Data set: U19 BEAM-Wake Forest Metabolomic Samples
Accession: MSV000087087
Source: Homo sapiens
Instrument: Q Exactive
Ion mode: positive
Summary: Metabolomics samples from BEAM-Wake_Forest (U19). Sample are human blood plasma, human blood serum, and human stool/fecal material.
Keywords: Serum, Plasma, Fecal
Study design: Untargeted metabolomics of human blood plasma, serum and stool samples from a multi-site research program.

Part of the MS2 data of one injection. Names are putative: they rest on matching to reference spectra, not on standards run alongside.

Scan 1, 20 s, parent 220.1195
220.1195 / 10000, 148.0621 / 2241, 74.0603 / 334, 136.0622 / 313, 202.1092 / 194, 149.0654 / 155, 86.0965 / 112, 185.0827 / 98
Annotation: Composition C10H14N5O+; not identified further. Confidence 1.00.
Fragment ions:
74.0603 C3H8NO+
136.0622 C5H6N5+ (C5H8O lost)
148.0621 C6H6N5+ (C4H8O lost)
185.0827 C10H9N4+ (H2O + NH3 lost)
202.1092 C10H12N5+ (H2O lost)
220.1195 C10H14N5O+ precursor

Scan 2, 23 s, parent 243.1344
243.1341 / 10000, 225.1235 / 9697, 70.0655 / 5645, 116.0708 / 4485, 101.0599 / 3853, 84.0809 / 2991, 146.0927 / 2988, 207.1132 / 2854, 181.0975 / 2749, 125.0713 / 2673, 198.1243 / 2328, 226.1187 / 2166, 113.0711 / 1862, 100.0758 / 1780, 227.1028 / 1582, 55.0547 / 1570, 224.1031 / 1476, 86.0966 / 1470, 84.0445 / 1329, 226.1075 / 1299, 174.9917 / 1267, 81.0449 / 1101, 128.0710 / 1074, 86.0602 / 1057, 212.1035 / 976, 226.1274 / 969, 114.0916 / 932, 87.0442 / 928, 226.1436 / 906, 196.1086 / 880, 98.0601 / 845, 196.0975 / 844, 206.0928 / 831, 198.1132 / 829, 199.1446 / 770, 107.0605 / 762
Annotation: Likely formula C11H18N2O4 ([M+H]+, ion C11H19N2O4+). Confidence 0.92.
Fragment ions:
55.0547 C4H7+
70.0655 C4H8N+
81.0449 C4H5N2+
84.0445 C4H6NO+
84.0809 C5H10N+
86.0602 C4H8NO+
86.0966 C5H12N+
87.0442 C4H7O2+
98.0601 C5H8NO+
100.0758 C5H10NO+
101.0599 C5H9O2+
107.0605 C6H7N2+
113.0711 C5H9N2O+
114.0916 C6H12NO+
116.0708 C5H10NO2+
125.0713 C6H9N2O+
128.0710 C6H10NO2+
181.0975 C9H13N2O2+ (C2H6O2 lost)
196.0975 C10H14NO3+ (CH5NO lost)
198.1132 C10H16NO3+ (CH3NO lost)
199.1446 C10H19N2O2+ (CO2 lost)
207.1132 C11H15N2O2+ (2 H2O lost)
225.1235 C11H17N2O3+ (H2O lost)
226.1075 C11H16NO4+ (NH3 lost)
227.1028 C10H15N2O4+ (CH4 lost)
243.1341 C11H19N2O4+ precursor

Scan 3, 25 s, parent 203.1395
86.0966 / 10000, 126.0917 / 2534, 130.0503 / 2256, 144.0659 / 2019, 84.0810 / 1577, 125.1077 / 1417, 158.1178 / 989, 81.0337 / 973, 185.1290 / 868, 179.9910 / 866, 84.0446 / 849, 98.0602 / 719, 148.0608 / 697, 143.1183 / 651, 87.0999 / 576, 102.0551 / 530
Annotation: Composition C9H19N2O3+; not identified further. Confidence 0.99.
Fragment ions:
81.0337 C5H5O+
84.0446 C4H6NO+
84.0810 C5H10N+
86.0966 C5H12N+
98.0602 C5H8NO+
102.0551 C4H8NO2+
125.1077 C7H13N2+ (C2H6O3 lost)
126.0917 C7H12NO+ (C2H7NO2 lost)
130.0503 C5H8NO3+ (C4H11N lost)
143.1183 C7H15N2O+ (C2H4O2 lost)
144.0659 C6H10NO3+ (C3H9N lost)
158.1178 C8H16NO2+ (CH3NO lost)
185.1290 C9H17N2O2+ (H2O lost)

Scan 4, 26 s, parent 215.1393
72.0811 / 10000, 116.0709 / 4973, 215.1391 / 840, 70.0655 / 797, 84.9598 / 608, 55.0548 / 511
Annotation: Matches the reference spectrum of Valylproline. Formula C10H18N2O3, ion [M+H]+, structure OC(=O)C1CCCN1C(=O)C(N)C(C)C.
Fragment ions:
55.0548 C4H7+
70.0655 C4H8N+ pyrrolinium (proline/pyrrolidine immonium)
72.0811 C4H10N+ valine immonium
116.0709 C5H10NO2+ (C5H9NO lost)
215.1391 C10H19N2O3+ precursor

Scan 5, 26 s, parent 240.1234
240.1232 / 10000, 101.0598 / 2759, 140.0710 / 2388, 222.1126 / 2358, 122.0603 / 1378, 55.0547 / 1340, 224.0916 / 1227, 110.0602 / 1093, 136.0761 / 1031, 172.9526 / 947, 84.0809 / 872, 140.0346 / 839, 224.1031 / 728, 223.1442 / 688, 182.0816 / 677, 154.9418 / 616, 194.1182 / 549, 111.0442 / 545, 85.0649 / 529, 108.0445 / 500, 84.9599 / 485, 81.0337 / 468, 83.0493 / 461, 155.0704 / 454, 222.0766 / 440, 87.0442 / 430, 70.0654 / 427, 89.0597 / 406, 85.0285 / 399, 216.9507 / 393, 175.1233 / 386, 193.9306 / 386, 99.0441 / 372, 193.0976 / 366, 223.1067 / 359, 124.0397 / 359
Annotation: Composition C12H18NO4+; not identified further. Confidence 0.99.
Fragment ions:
55.0547 C4H7+
70.0654 C4H8N+
81.0337 C5H5O+
83.0493 C5H7O+
84.0809 C5H10N+
85.0285 C4H5O2+
85.0649 C5H9O+
87.0442 C4H7O2+
89.0597 C4H9O2+
99.0441 C5H7O2+
101.0598 C5H9O2+
108.0445 C6H6NO+
110.0602 C6H8NO+
111.0442 C6H7O2+
122.0603 C7H8NO+
124.0397 C6H6NO2+
136.0761 C8H10NO+
140.0346 C6H6NO3+
140.0710 C7H10NO2+
155.0704 C8H11O3+ (C4H7NO lost)
182.0816 C9H12NO3+ (C3H6O lost)
194.1182 C11H16NO2+ (CH2O2 lost)
222.1126 C12H16NO3+ (H2O lost)
224.0916 C11H14NO4+ (CH4 lost)
240.1232 C12H18NO4+ precursor

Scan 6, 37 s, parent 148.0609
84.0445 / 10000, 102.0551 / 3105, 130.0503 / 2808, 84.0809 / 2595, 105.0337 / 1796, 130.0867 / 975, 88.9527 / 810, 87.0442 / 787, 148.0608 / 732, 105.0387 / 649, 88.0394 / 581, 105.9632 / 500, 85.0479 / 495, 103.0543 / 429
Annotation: Best structure, with high confidence: glutamic acid, NC(CCC(=O)O)C(=O)O (C5H9NO4, [M+H]+). Likely class: Carboxylic acids and derivatives. Confidence 0.95.
Ranked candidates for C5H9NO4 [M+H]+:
glutamic acid, NC(CCC(=O)O)C(=O)O, p=95%
something else, p=5%
Fragment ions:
84.0445 C4H6NO+ (CH2O2 + H2O lost)
87.0442 C4H7O2+ (CH3NO2 lost)
88.0394 C3H6NO2+ (C2H4O2 lost)
102.0551 C4H8NO2+ (CH2O2 lost)
130.0503 C5H8NO3+ (H2O lost)
148.0608 C5H10NO4+ precursor

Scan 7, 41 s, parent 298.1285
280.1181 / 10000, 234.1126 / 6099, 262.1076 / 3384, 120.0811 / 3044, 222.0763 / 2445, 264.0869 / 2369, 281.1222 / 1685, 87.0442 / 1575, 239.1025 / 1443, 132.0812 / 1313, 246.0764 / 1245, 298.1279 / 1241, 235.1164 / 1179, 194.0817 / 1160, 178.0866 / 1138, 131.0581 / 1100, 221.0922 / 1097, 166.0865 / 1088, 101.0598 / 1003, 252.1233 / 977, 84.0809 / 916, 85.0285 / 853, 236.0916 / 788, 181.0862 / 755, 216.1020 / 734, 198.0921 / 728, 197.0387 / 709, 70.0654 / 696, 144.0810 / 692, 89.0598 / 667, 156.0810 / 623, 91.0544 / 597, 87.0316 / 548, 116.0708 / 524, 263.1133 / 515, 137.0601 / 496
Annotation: Composition C14H20NO6+; not identified further. Likely class: Carboxylic acids and derivatives. Confidence 1.00.
Fragment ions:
70.0654 C4H8N+
84.0809 C5H10N+
85.0285 C4H5O2+
87.0442 C4H7O2+
89.0598 C4H9O2+
91.0544 C7H7+
101.0598 C5H9O2+
116.0708 C5H10NO2+
120.0811 C8H10N+
132.0812 C9H10N+
137.0601 C8H9O2+
144.0810 C10H10N+
156.0810 C11H10N+
166.0865 C9H12NO2+
178.0866 C10H12NO2+
181.0862 C10H13O3+
194.0817 C10H12NO3+
198.0921 C13H12NO+
216.1020 C13H14NO2+ (CH6O4 lost)
222.0763 C11H12NO4+ (C3H8O2 lost)
234.1126 C13H16NO3+ (CH2O2 + H2O lost)
236.0916 C12H14NO4+ (C2H6O2 lost)
246.0764 C13H12NO4+ (CH8O2 lost)
252.1233 C13H18NO4+ (CH2O2 lost)
262.1076 C14H16NO4+ (2 H2O lost)
264.0869 C13H14NO5+ (CH6O lost)
280.1181 C14H18NO5+ (H2O lost)
298.1279 C14H20NO6+ precursor

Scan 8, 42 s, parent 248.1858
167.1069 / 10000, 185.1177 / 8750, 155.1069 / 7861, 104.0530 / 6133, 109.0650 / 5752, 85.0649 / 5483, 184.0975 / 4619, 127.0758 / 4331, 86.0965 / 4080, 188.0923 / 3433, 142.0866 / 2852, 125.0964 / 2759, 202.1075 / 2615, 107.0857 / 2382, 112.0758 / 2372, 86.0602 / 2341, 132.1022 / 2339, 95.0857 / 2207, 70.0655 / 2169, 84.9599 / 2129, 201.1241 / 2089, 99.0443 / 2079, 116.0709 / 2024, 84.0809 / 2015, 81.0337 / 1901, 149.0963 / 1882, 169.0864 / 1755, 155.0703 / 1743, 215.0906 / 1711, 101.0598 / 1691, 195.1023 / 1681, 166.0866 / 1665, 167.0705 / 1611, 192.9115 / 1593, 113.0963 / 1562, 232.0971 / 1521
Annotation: Composition C12H26NO4+; not identified further. Confidence 0.94.
Fragment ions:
81.0337 C5H5O+
85.0649 C5H9O+
95.0857 C7H11+
99.0443 C5H7O2+
101.0598 C5H9O2+
107.0857 C8H11+
109.0650 C7H9O+
113.0963 C7H13O+
125.0964 C8H13O+
127.0758 C7H11O2+
149.0963 C10H13O+ (C2H13NO3 lost)
155.1069 C9H15O2+ (C3H11NO2 lost)
167.1069 C10H15O2+ (C2H11NO2 lost)
185.1177 C10H17O3+ (C2H9NO lost)

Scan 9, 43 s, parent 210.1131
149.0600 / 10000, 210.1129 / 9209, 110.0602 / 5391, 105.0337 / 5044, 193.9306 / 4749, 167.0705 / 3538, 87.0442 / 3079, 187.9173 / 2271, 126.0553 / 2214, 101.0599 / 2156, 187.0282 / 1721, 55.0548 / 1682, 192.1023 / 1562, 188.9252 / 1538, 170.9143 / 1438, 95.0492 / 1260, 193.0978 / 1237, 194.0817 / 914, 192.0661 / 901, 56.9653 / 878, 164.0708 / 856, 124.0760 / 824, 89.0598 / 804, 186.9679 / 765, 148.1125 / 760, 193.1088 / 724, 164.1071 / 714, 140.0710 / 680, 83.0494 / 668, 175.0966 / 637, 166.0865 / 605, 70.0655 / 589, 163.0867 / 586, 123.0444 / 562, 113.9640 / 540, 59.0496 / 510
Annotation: Composition C11H16NO3+; not identified further. Confidence 0.93.
Fragment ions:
55.0548 C4H7+
59.0496 C3H7O+
70.0655 C4H8N+
83.0494 C5H7O+
87.0442 C4H7O2+
95.0492 C6H7O+
101.0599 C5H9O2+
105.0337 C7H5O+
110.0602 C6H8NO+
123.0444 C7H7O2+ (C4H9NO lost)
124.0760 C7H10NO+ (C4H6O2 lost)
126.0553 C6H8NO2+ (C5H8O lost)
140.0710 C7H10NO2+ (C4H6O lost)
148.1125 C10H14N+ (CH2O3 lost)
149.0600 C9H9O2+ (C2H7NO lost)
164.0708 C9H10NO2+ (C2H6O lost)
164.1071 C10H14NO+ (CH2O2 lost)
166.0865 C9H12NO2+ (C2H4O lost)
167.0705 C9H11O3+ (C2H5N lost)
192.1023 C11H14NO2+ (H2O lost)
194.0817 C10H12NO3+ (CH4 lost)
210.1129 C11H16NO3+ precursor

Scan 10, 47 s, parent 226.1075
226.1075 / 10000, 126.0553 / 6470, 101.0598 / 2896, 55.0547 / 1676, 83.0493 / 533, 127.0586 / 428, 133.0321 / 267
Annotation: Best ion formula, uncertain: C11H16NO4+. Confidence 0.63.
Ranked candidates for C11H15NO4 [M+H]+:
5-(3-hydroxy-2-methyl-4-oxo-1-pyridinyl)pentanoic acid, Cc1c(O)c(=O)ccn1CCCCC(=O)O, p=35%
something else, p=65%
Fragment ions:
55.0547 C4H7+
83.0493 C5H7O+
101.0598 C5H9O2+
126.0553 C6H8NO2+
226.1075 C11H16NO4+ precursor

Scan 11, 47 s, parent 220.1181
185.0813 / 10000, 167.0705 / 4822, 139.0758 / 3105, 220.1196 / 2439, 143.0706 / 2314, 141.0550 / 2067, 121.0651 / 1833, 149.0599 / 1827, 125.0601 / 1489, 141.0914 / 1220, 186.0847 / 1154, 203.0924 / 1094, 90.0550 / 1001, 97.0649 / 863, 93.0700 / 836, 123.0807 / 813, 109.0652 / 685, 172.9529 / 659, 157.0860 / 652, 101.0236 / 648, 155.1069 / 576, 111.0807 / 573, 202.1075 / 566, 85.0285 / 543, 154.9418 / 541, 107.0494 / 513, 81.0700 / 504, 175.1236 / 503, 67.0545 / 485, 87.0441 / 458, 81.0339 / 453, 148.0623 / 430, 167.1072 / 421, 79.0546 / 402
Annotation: Likely formula C9H14O5 ([M+NH4]+, ion C9H18NO5+). Confidence 0.97.
Ranked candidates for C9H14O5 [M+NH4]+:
3-hydroxy-4-(6-oxooxan-2-yl)butanoic acid, O=C(O)CC(O)CC1CCCC(=O)O1, p=4%
4-oxononanedioic acid, O=C(O)CCCCC(=O)CCC(=O)O, p=4%
O=C(O)CCC1CCC(CC(=O)O)O1 (in silico), p=3%
something else, p=89%
Fragment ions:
67.0545 C5H7+
79.0546 C6H7+
81.0339 C5H5O+
81.0700 C6H9+
85.0285 C4H5O2+
87.0441 C4H7O2+
93.0700 C7H9+
97.0649 C6H9O+
101.0236 C4H5O3+
107.0494 C7H7O+
109.0652 C7H9O+
111.0807 C7H11O+
121.0651 C8H9O+ (CH9NO4 lost)
123.0807 C8H11O+ (CH7NO4 lost)
125.0601 C7H9O2+ (C2H9NO3 lost)
139.0758 C8H11O2+ (CH7NO3 lost)
141.0550 C7H9O3+ (C2H9NO2 lost)
141.0914 C8H13O2+ (CH5NO3 lost)
143.0706 C7H11O3+ (C2H7NO2 lost)
149.0599 C9H9O2+ (H9NO3 lost)
157.0860 C8H13O3+ (CH5NO2 lost)
167.0705 C9H11O3+ (2 H2O + NH3 lost)
185.0813 C9H13O4+ (H2O + NH3 lost)
202.1075 C9H16NO4+ (H2O lost)
203.0924 C9H15O5+ (NH3 lost)
220.1196 C9H18NO5+ precursor

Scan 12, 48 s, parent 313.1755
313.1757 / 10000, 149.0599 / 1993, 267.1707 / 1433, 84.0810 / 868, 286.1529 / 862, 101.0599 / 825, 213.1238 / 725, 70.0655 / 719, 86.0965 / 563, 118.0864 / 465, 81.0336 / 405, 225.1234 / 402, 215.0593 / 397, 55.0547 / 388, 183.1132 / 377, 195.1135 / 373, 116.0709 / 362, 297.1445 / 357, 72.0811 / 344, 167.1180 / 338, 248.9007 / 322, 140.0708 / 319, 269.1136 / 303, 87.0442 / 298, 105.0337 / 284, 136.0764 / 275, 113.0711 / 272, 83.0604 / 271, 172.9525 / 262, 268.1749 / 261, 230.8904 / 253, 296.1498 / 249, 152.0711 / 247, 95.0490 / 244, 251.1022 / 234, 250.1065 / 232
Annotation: Best ion formula, uncertain: C15H25N2O5+. Confidence 0.59.
Fragment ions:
55.0547 C4H7+
70.0655 C4H8N+
72.0811 C4H10N+
81.0336 C5H5O+
83.0604 C4H7N2+
84.0810 C5H10N+
86.0965 C5H12N+
87.0442 C4H7O2+
95.0490 C6H7O+
101.0599 C5H9O2+
105.0337 C7H5O+
113.0711 C5H9N2O+
116.0709 C5H10NO2+
118.0864 C5H12NO2+
136.0764 C8H10NO+
140.0708 C7H10NO2+
149.0599 C9H9O2+
152.0711 C8H10NO2+
167.1180 C9H15N2O+
183.1132 C9H15N2O2+
195.1135 C10H15N2O2+
213.1238 C10H17N2O3+
225.1234 C11H17N2O3+ (C4H8O2 lost)
251.1022 C12H15N2O4+ (C3H10O lost)
267.1707 C14H23N2O3+ (CH2O2 lost)
269.1136 C12H17N2O5+ (C3H8 lost)
286.1529 C13H22N2O5+•
296.1498 C15H22NO5+ (NH3 lost)
297.1445 C14H21N2O5+ (CH4 lost)
313.1757 C15H25N2O5+ precursor

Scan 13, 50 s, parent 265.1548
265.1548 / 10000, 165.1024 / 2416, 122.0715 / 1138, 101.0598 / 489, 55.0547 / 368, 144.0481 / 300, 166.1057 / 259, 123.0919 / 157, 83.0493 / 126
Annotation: Composition C14H21N2O3+; not identified further. Confidence 0.99.
Fragment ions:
55.0547 C4H7+
83.0493 C5H7O+
101.0598 C5H9O2+
123.0919 C7H11N2+
165.1024 C9H13N2O+
265.1548 C14H21N2O3+ precursor

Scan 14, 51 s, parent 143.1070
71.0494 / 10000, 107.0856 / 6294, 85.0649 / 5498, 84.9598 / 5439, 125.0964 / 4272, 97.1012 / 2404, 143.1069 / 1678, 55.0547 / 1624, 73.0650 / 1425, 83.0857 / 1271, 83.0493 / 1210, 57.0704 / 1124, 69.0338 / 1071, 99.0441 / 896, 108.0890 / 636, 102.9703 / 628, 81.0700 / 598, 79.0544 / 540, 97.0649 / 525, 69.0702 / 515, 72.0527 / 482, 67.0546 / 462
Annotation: Composition C8H15O2+; not identified further. Confidence 1.00.
Fragment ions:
55.0547 C4H7+ (C4H8O2 lost)
57.0704 C4H9+ (C4H6O2 lost)
67.0546 C5H7+ (C3H8O2 lost)
69.0338 C4H5O+ (C4H10O lost)
69.0702 C5H9+ (C3H6O2 lost)
71.0494 C4H7O+ (C4H8O lost)
73.0650 C4H9O+ (C4H6O lost)
79.0544 C6H7+ (C2H8O2 lost)
81.0700 C6H9+ (C2H6O2 lost)
83.0493 C5H7O+ (C3H8O lost)
83.0857 C6H11+ (C2H4O2 lost)
85.0649 C5H9O+ (C3H6O lost)
97.0649 C6H9O+ (C2H6O lost)
97.1012 C7H13+ (CH2O2 lost)
99.0441 C5H7O2+ (C3H8 lost)
107.0856 C8H11+ (2 H2O lost)
125.0964 C8H13O+ (H2O lost)
143.1069 C8H15O2+ precursor

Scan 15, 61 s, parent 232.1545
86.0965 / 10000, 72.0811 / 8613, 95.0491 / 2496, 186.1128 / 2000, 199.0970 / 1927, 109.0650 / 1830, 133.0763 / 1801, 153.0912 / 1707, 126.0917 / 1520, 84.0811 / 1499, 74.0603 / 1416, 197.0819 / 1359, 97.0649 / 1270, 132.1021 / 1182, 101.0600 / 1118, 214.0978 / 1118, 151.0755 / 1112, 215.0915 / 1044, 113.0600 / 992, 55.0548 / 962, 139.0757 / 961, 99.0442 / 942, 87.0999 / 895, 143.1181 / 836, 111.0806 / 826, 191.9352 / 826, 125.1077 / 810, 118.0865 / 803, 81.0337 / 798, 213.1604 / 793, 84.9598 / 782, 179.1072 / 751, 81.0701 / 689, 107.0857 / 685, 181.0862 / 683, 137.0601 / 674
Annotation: Composition C11H22NO4+; not identified further. Likely class: Carboxylic acids and derivatives. Confidence 1.00.
Fragment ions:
55.0548 C4H7+
72.0811 C4H10N+
74.0603 C3H8NO+
81.0337 C5H5O+
81.0701 C6H9+
84.0811 C5H10N+
86.0965 C5H12N+
95.0491 C6H7O+
97.0649 C6H9O+
99.0442 C5H7O2+
101.0600 C5H9O2+
107.0857 C8H11+
109.0650 C7H9O+
111.0806 C7H11O+
113.0600 C6H9O2+
118.0865 C5H12NO2+
126.0917 C7H12NO+
132.1021 C6H14NO2+
137.0601 C8H9O2+ (C3H13NO2 lost)
139.0757 C8H11O2+ (C3H11NO2 lost)
151.0755 C9H11O2+ (C2H11NO2 lost)
153.0912 C9H13O2+ (C2H9NO2 lost)
179.1072 C11H15O2+ (2 H2O + NH3 lost)
186.1128 C9H16NO3+ (C2H6O lost)

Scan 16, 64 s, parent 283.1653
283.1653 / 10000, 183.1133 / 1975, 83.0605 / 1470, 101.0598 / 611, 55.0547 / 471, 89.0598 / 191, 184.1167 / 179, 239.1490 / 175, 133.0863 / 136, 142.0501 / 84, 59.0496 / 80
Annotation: Best ion formula, uncertain: C14H23N2O4+. Confidence 0.62.
Ranked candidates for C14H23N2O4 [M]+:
Cc1n(CCCCC(=O)O)cc[n+]1CCCCC(=O)O (in silico), p=16%
something else, p=84%
Fragment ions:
55.0547 C4H7+
59.0496 C3H7O+
83.0605 C4H7N2+
101.0598 C5H9O2+
142.0501 C6H8NO3+
183.1133 C9H15N2O2+
283.1653 C14H23N2O4+ precursor

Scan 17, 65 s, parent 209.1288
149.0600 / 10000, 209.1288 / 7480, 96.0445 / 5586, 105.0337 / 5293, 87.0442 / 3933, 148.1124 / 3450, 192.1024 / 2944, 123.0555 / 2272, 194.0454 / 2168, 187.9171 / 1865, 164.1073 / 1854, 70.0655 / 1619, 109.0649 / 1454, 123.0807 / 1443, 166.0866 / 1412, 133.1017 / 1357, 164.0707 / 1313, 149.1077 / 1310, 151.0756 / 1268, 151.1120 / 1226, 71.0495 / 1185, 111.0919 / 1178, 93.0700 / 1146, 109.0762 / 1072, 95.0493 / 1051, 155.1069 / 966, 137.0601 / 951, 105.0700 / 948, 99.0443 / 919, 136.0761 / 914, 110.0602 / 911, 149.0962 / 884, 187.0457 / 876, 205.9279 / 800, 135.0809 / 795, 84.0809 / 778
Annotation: Best ion formula, uncertain: C11H17N2O2+. Confidence 0.79.
Fragment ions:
70.0655 C4H8N+
71.0495 C4H7O+
84.0809 C5H10N+
87.0442 C4H7O2+
93.0700 C7H9+
95.0493 C6H7O+
96.0445 C5H6NO+
99.0443 C5H7O2+
105.0337 C7H5O+
105.0700 C8H9+
109.0649 C7H9O+
109.0762 C6H9N2+
110.0602 C6H8NO+ (C5H9NO lost)
111.0919 C6H11N2+ (C5H6O2 lost)
123.0555 C6H7N2O+ (C5H10O lost)
123.0807 C8H11O+ (C3H6N2O lost)
133.1017 C10H13+ (CH4N2O2 lost)
135.0809 C9H11O+ (C2H6N2O lost)
136.0761 C8H10NO+ (C3H7NO lost)
137.0601 C8H9O2+ (C3H8N2 lost)
148.1124 C10H14N+ (CH3NO2 lost)
149.0600 C9H9O2+ (C2H8N2 lost)
149.0962 C10H13O+ (CH4N2O lost)
149.1077 C9H13N2+ (C2H4O2 lost)
151.0756 C9H11O2+ (C2H6N2 lost)
151.1120 C10H15O+ (CH2N2O lost)
155.1069 C9H15O2+ (C2H2N2 lost)
164.0707 C9H10NO2+ (C2H7N lost)
164.1073 C10H14NO+ (CH3NO lost)
166.0866 C9H12NO2+ (C2H5N lost)
192.1024 C11H14NO2+ (NH3 lost)
209.1288 C11H17N2O2+ precursor

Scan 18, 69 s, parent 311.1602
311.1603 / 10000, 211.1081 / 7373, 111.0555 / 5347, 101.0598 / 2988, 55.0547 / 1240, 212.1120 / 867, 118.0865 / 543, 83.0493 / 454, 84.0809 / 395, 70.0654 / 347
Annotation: Best ion formula, uncertain: C15H23N2O5+. Another ion of the same compound would help confirm this. Confidence 0.66.
Fragment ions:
55.0547 C4H7+
70.0654 C4H8N+
83.0493 C5H7O+
84.0809 C5H10N+
101.0598 C5H9O2+
111.0555 C5H7N2O+
118.0865 C5H12NO2+
211.1081 C10H15N2O3+
311.1603 C15H23N2O5+ precursor
